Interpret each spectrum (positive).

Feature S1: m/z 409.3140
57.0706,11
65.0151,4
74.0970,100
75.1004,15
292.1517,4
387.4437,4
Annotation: No annotation. Observed at 653 s.

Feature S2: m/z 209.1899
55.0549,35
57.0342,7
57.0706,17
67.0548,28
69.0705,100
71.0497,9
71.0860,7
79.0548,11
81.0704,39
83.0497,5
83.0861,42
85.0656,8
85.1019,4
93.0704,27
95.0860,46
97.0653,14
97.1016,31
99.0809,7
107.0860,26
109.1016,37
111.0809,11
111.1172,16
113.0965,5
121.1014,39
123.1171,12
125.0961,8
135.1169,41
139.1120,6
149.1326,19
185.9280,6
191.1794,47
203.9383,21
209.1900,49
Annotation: Composition C14H25O+; not identified further. Observed at 653 s.

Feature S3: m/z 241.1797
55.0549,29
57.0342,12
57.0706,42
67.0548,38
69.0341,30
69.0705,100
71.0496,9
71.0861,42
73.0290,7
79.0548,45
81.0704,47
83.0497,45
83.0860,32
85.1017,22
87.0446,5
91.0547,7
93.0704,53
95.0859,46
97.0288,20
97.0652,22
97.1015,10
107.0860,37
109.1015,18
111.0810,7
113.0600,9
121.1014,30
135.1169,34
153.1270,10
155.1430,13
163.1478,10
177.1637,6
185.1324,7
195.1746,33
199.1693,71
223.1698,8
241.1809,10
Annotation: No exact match. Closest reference: 12-Hydroxy lauric acid, O=C(O)CCCCCCCCCCCO ([M+H-H2O]+ 199.1693), shifted by +42.0106 (+C2H2O). 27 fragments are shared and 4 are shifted. Ion formula C14H25O3+. The link is tentative. Observed at 651 s.

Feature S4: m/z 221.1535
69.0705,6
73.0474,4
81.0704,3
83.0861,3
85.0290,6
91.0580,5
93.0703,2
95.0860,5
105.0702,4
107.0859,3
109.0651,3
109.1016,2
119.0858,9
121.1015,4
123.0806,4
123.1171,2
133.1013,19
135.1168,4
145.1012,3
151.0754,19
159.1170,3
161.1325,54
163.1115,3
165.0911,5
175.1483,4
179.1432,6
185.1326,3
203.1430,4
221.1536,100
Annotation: Composition C14H21O2+; not identified further. Observed at 653 s.

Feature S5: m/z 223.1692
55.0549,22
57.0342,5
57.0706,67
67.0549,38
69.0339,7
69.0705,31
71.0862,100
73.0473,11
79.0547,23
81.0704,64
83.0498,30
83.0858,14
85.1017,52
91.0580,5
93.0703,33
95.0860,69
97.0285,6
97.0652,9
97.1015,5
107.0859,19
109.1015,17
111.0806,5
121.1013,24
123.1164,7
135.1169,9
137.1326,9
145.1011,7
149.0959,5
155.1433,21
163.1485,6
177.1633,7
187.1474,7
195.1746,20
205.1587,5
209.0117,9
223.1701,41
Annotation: Composition C14H23O2+; not identified further. Observed at 652 s.

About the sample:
Sample origin: Synechococcus elongatus PCC 7942
Instrument: Q Exactive HF
Study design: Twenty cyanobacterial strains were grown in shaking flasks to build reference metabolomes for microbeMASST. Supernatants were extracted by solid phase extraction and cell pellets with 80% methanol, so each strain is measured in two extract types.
Sample metadata: extract: solid phase extraction; setting: shaking flask culture; material: culture supernatant
Study: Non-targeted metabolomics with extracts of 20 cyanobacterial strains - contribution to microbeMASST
